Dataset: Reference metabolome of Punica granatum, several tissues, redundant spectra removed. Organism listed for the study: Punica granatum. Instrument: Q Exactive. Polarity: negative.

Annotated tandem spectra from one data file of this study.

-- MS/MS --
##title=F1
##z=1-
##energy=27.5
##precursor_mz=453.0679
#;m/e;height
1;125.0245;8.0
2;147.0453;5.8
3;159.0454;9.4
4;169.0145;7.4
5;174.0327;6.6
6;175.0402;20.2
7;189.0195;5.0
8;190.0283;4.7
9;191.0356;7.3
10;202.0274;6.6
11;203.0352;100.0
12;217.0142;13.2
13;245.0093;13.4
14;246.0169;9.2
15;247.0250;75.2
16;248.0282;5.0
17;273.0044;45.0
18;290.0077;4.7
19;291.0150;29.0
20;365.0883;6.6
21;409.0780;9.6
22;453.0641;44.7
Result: Likely formula C19H18O13 ([M-H]-, ion C19H17O13-).
Fragment ions: 125.0245 C6H5O3-; 147.0453 C9H7O2-; 159.0454 C10H7O2-; 169.0145 C7H5O5-; 175.0402 C10H7O3-; 191.0356 C10H7O4-; 203.0352 C11H7O4-; 247.0250 C12H7O6-; 291.0150 C13H7O8-; 365.0883 C17H17O9- (loss of C2O4); 409.0780 C18H17O11- (loss of CO2); 453.0641 C19H17O13- (precursor)

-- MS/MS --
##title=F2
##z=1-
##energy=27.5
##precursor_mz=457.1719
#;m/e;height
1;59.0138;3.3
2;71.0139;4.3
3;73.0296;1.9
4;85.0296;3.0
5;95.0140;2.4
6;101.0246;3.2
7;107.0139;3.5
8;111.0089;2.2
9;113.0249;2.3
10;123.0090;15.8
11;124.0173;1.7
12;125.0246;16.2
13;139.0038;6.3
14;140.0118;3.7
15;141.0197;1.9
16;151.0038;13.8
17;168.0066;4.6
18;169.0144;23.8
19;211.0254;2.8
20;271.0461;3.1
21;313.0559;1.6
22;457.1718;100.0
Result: Likely formula C21H30O11 ([M-H]-, ion C21H29O11-).
Fragment ions: 59.0138 C2H3O2-; 71.0139 C3H3O2-; 73.0296 C3H5O2-; 85.0296 C4H5O2-; 95.0140 C5H3O2-; 101.0246 C4H5O3-; 111.0089 C5H3O3-; 113.0249 C5H5O3-; 125.0246 C6H5O3-; 140.0118 C6H4O4-•; 141.0197 C6H5O4-; 168.0066 C7H4O5-•; 169.0144 C7H5O5-; 211.0254 C9H7O6-; 271.0461 C11H11O8-; 457.1718 C21H29O11- (precursor)

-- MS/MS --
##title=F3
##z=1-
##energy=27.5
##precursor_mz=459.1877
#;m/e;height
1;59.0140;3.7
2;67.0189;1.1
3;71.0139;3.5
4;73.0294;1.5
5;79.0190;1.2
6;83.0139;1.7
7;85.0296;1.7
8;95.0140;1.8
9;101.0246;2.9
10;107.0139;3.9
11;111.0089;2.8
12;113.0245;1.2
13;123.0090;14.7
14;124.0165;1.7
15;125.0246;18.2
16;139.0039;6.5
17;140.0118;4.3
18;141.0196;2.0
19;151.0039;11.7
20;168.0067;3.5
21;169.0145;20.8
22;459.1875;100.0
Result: Likely formula C21H32O11 ([M-H]-, ion C21H31O11-).
Fragment ions: 59.0140 C2H3O2-; 67.0189 C4H3O-; 71.0139 C3H3O2-; 73.0294 C3H5O2-; 79.0190 C5H3O-; 83.0139 C4H3O2-; 85.0296 C4H5O2-; 95.0140 C5H3O2-; 101.0246 C4H5O3-; 111.0089 C5H3O3-; 113.0245 C5H5O3-; 125.0246 C6H5O3-; 140.0118 C6H4O4-•; 141.0196 C6H5O4-; 168.0067 C7H4O5-•; 169.0145 C7H5O5-; 459.1875 C21H31O11- (precursor)

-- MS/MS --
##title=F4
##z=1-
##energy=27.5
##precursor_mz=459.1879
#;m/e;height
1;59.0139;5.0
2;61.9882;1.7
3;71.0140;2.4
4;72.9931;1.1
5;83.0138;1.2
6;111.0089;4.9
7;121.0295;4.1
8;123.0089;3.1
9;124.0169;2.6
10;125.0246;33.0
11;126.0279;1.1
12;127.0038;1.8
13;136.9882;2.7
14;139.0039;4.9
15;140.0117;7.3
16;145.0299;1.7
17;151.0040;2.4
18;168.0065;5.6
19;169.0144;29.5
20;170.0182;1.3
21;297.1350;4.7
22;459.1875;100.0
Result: Likely formula C21H32O11 ([M-H]-, ion C21H31O11-).
Fragment ions: 59.0139 C2H3O2-; 71.0140 C3H3O2-; 111.0089 C5H3O3-; 121.0295 C7H5O2-; 125.0246 C6H5O3-; 127.0038 C5H3O4-; 140.0117 C6H4O4-•; 145.0299 C9H5O2-; 168.0065 C7H4O5-•; 169.0144 C7H5O5-; 297.1350 C15H21O6-; 459.1875 C21H31O11- (precursor)

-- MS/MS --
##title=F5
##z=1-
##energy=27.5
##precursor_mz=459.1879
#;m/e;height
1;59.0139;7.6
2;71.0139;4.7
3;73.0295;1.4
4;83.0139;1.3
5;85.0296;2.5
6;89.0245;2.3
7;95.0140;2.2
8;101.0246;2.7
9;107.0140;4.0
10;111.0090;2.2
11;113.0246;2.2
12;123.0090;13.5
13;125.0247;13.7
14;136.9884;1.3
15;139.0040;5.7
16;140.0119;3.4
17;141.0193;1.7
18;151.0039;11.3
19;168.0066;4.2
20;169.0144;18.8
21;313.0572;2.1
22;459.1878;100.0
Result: Likely formula C21H32O11 ([M-H]-, ion C21H31O11-).
Fragment ions: 59.0139 C2H3O2-; 71.0139 C3H3O2-; 73.0295 C3H5O2-; 83.0139 C4H3O2-; 85.0296 C4H5O2-; 89.0245 C3H5O3-; 95.0140 C5H3O2-; 101.0246 C4H5O3-; 111.0090 C5H3O3-; 113.0246 C5H5O3-; 125.0247 C6H5O3-; 140.0119 C6H4O4-•; 141.0193 C6H5O4-; 168.0066 C7H4O5-•; 169.0144 C7H5O5-; 313.0572 C13H13O9-; 459.1878 C21H31O11- (precursor)

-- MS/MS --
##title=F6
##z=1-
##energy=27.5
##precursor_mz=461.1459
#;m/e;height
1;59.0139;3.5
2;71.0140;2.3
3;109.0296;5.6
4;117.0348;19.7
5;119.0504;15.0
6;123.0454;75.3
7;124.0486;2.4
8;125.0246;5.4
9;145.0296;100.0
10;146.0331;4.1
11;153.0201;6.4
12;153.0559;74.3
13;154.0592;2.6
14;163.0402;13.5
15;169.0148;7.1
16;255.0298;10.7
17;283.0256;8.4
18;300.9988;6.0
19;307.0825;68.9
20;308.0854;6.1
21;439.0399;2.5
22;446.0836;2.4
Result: Ion formula C23H25O10-; adduct and structure open. Likely class: Cinnamic acids and derivatives.
Fragment ions: 109.0296 C6H5O2-; 117.0348 C8H5O-; 119.0504 C8H7O-; 123.0454 C7H7O2-; 125.0246 C6H5O3-; 145.0296 C9H5O2-; 153.0201 C7H5O4-; 153.0559 C8H9O3-; 163.0402 C9H7O3-; 169.0148 C7H5O5-; 307.0825 C15H15O7-

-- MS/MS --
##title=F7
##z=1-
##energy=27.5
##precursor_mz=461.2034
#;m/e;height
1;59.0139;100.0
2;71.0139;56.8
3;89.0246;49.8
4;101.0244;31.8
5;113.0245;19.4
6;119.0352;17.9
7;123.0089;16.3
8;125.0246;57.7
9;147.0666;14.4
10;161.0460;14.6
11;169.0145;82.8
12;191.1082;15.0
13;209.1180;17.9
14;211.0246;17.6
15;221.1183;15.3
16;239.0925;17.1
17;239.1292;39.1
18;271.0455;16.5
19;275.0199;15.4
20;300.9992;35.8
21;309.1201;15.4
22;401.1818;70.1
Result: Ion formula C21H33O11-; adduct and structure open.
Fragment ions: 59.0139 C2H3O2-; 71.0139 C3H3O2-; 89.0246 C3H5O3-; 101.0244 C4H5O3-; 113.0245 C5H5O3-; 119.0352 C4H7O4-; 125.0246 C6H5O3-; 147.0666 C6H11O4-; 161.0460 C6H9O5-; 169.0145 C7H5O5-; 191.1082 C12H15O2-; 209.1180 C12H17O3-; 211.0246 C9H7O6-; 221.1183 C13H17O3-; 239.0925 C12H15O5-; 239.1292 C13H19O4-; 271.0455 C11H11O8-; 309.1201 C12H21O9-; 401.1818 C19H29O9- (loss of C2H4O2)

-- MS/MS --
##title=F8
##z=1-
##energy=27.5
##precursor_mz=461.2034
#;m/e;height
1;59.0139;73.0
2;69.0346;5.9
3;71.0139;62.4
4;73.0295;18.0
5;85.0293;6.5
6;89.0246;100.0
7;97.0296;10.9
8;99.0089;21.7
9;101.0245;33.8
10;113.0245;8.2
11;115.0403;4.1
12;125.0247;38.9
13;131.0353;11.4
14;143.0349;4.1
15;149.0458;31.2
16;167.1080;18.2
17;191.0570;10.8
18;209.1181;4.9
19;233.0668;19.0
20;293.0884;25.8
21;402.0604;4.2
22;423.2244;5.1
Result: Likely formula C21H34O11 ([M-H]-, ion C21H33O11-).
Fragment ions: 59.0139 C2H3O2-; 69.0346 C4H5O-; 71.0139 C3H3O2-; 73.0295 C3H5O2-; 85.0293 C4H5O2-; 89.0246 C3H5O3-; 97.0296 C5H5O2-; 99.0089 C4H3O3-; 101.0245 C4H5O3-; 113.0245 C5H5O3-; 115.0403 C5H7O3-; 125.0247 C6H5O3-; 131.0353 C5H7O4-; 143.0349 C6H7O4-; 149.0458 C5H9O5-; 167.1080 C10H15O2-; 191.0570 C7H11O6-; 209.1181 C12H17O3-; 233.0668 C9H13O7-; 293.0884 C11H17O9-

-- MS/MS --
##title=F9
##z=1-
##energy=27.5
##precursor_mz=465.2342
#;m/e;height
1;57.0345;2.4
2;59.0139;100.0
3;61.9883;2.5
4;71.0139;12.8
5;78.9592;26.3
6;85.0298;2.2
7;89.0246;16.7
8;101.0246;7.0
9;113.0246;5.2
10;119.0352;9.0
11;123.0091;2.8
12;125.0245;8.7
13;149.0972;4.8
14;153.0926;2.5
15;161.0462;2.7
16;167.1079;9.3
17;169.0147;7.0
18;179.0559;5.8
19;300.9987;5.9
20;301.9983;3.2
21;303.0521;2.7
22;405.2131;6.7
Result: Ion formula C21H37O11-; adduct and structure open.
Fragment ions: 59.0139 C2H3O2-; 71.0139 C3H3O2-; 89.0246 C3H5O3-; 101.0246 C4H5O3-; 113.0246 C5H5O3-; 119.0352 C4H7O4-; 125.0245 C6H5O3-; 149.0972 C10H13O-; 167.1079 C10H15O2-; 169.0147 C7H5O5-; 179.0559 C6H11O6-; 405.2131 C19H33O9- (loss of C2H4O2)

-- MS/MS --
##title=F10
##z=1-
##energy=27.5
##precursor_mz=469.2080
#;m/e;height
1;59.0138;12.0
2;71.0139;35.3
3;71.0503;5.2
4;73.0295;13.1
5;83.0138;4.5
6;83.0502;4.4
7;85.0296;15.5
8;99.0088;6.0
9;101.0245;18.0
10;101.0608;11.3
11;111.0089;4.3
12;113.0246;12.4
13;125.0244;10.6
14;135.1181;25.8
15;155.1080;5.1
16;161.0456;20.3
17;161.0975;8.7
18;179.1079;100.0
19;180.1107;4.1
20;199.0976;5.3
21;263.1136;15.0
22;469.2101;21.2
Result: Likely formula C23H34O10 ([M-H]-, ion C23H33O10-).
Fragment ions: 59.0138 C2H3O2-; 71.0139 C3H3O2-; 71.0503 C4H7O-; 73.0295 C3H5O2-; 83.0138 C4H3O2-; 83.0502 C5H7O-; 85.0296 C4H5O2-; 99.0088 C4H3O3-; 101.0245 C4H5O3-; 101.0608 C5H9O2-; 111.0089 C5H3O3-; 113.0246 C5H5O3-; 125.0244 C6H5O3-; 135.1181 C10H15-; 155.1080 C9H15O2-; 161.0456 C6H9O5-; 161.0975 C11H13O-; 179.1079 C11H15O2-; 199.0976 C10H15O4-; 263.1136 C11H19O7-; 469.2101 C23H33O10- (precursor)

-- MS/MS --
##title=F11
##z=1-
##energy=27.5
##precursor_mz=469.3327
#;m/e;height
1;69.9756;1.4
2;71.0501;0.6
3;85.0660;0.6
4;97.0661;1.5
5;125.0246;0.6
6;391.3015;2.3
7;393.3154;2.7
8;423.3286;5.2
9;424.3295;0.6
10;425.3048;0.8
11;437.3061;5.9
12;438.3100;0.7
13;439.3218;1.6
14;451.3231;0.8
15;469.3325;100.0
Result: Ion formula C30H45O4-; adduct and structure open.
Fragment ions: 71.0501 C4H7O-; 85.0660 C5H9O-; 97.0661 C6H9O-; 125.0246 C6H5O3-; 391.3015 C28H39O- (loss of C2H6O3); 423.3286 C29H43O2- (loss of CH2O2); 437.3061 C29H41O3- (loss of CH4O); 439.3218 C29H43O3- (loss of CH2O); 451.3231 C30H43O3- (loss of H2O); 469.3325 C30H45O4- (precursor)

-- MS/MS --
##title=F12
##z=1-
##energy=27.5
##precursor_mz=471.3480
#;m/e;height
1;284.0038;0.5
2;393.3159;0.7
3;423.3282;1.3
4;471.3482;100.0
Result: Ion formula C30H47O4-; adduct and structure open.
Fragment ions: 393.3159 C28H41O- (loss of C2H6O3); 423.3282 C29H43O2- (loss of CH4O2); 471.3482 C30H47O4- (precursor)

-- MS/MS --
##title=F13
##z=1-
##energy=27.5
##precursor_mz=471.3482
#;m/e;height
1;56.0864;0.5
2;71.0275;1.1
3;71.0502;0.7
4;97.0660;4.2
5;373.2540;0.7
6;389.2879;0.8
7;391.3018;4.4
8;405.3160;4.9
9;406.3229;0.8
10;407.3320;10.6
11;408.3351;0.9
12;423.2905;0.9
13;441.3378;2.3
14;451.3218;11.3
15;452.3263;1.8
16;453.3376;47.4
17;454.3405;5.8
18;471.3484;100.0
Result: Ion formula C30H47O4-; adduct and structure open.
Fragment ions: 97.0660 C6H9O-; 391.3018 C28H39O- (loss of C2H8O3); 405.3160 C29H41O- (loss of CH6O3); 407.3320 C29H43O- (loss of CH2O2 + H2O); 441.3378 C29H45O3- (loss of CH2O); 453.3376 C30H45O3- (loss of H2O); 471.3484 C30H47O4- (precursor)

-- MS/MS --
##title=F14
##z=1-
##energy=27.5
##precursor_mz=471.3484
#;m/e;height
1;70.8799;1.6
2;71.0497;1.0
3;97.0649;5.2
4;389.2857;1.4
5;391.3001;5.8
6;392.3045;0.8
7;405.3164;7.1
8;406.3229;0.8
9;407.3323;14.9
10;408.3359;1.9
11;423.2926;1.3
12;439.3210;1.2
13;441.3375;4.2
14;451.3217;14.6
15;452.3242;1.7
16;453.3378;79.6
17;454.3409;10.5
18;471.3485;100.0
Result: Ion formula C30H47O4-; adduct and structure open. Likely class: Prenol lipids.
Fragment ions: 405.3164 C29H41O- (loss of CH6O3); 407.3323 C29H43O- (loss of CH2O2 + H2O); 441.3375 C29H45O3- (loss of CH2O); 453.3378 C30H45O3- (loss of H2O); 471.3485 C30H47O4- (precursor)

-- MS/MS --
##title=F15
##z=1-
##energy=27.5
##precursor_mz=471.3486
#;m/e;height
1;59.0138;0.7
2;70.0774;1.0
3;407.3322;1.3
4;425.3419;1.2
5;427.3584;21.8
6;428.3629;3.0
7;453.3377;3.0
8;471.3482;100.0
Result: Ion formula C30H47O4-; adduct and structure open.
Fragment ions: 407.3322 C29H43O- (loss of CH2O2 + H2O); 427.3584 C29H47O2- (loss of CO2); 453.3377 C30H45O3- (loss of H2O); 471.3482 C30H47O4- (precursor)

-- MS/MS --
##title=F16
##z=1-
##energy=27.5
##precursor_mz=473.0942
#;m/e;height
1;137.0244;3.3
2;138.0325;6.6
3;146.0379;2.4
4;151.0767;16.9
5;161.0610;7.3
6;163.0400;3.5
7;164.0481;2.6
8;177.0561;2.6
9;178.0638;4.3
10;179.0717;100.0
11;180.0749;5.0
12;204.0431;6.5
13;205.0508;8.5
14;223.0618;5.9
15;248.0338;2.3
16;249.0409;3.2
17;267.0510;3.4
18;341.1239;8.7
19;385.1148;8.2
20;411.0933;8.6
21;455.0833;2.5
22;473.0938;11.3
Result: Ion C19H21O14-; neutral C19H22O14, RDBE 9; structure open.
Fragment ions: 151.0767 C9H11O2-; 161.0610 C10H9O2-; 179.0717 C10H11O3-; 205.0508 C11H9O4-; 223.0618 C11H11O5-; 341.1239 C16H21O8-; 385.1148 C17H21O10- (loss of C2O4); 411.0933 C18H19O11- (loss of CH2O3); 473.0938 C19H21O14- (precursor)

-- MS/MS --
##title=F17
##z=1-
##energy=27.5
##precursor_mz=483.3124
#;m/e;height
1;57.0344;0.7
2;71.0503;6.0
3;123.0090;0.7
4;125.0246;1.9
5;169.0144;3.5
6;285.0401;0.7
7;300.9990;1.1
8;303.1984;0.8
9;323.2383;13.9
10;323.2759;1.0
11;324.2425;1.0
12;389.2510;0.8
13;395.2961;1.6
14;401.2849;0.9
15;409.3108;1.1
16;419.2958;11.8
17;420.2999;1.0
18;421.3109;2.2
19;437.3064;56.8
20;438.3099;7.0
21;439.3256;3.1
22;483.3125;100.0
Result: Best ion formula, uncertain: C30H43O5-.
Fragment ions: 71.0503 C4H7O-; 169.0144 C7H5O5-; 323.2383 C23H31O-; 419.2958 C29H39O2- (loss of CH2O2 + H2O); 437.3064 C29H41O3- (loss of CH2O2); 483.3125 C30H43O5- (precursor)

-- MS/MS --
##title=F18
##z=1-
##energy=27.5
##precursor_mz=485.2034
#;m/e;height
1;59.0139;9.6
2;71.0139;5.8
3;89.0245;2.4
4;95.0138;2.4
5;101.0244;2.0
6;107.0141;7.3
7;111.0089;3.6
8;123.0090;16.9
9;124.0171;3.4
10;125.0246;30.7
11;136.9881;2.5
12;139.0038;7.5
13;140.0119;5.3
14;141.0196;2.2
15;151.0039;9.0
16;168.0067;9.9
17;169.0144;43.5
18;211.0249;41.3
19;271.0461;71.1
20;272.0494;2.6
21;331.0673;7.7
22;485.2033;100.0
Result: Likely formula C23H34O11 ([M-H]-, ion C23H33O11-).
Fragment ions: 59.0139 C2H3O2-; 71.0139 C3H3O2-; 111.0089 C5H3O3-; 125.0246 C6H5O3-; 168.0067 C7H4O5-•; 169.0144 C7H5O5-; 211.0249 C9H7O6-; 271.0461 C11H11O8-; 331.0673 C13H15O10-; 485.2033 C23H33O11- (precursor)

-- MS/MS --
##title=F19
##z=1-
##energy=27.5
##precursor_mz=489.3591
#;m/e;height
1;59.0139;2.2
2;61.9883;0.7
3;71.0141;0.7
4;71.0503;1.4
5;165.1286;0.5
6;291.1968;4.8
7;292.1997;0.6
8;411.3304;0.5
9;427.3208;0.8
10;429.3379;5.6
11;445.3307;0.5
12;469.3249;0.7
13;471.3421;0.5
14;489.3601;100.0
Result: Ion formula C30H49O5-; adduct and structure open.
Fragment ions: 59.0139 C2H3O2-; 71.0141 C3H3O2-; 71.0503 C4H7O-; 165.1286 C11H17O-; 291.1968 C18H27O3-; 429.3379 C28H45O3- (loss of C2H4O2); 489.3601 C30H49O5- (precursor)

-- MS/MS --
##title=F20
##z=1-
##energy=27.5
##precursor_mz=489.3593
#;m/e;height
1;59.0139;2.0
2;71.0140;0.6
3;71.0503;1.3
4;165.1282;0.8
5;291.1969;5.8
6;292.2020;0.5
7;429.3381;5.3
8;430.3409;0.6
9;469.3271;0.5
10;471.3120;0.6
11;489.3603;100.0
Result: Ion formula C30H49O5-; adduct and structure open.
Fragment ions: 59.0139 C2H3O2-; 71.0140 C3H3O2-; 71.0503 C4H7O-; 165.1282 C11H17O-; 291.1969 C18H27O3-; 429.3381 C28H45O3- (loss of C2H4O2); 489.3603 C30H49O5- (precursor)
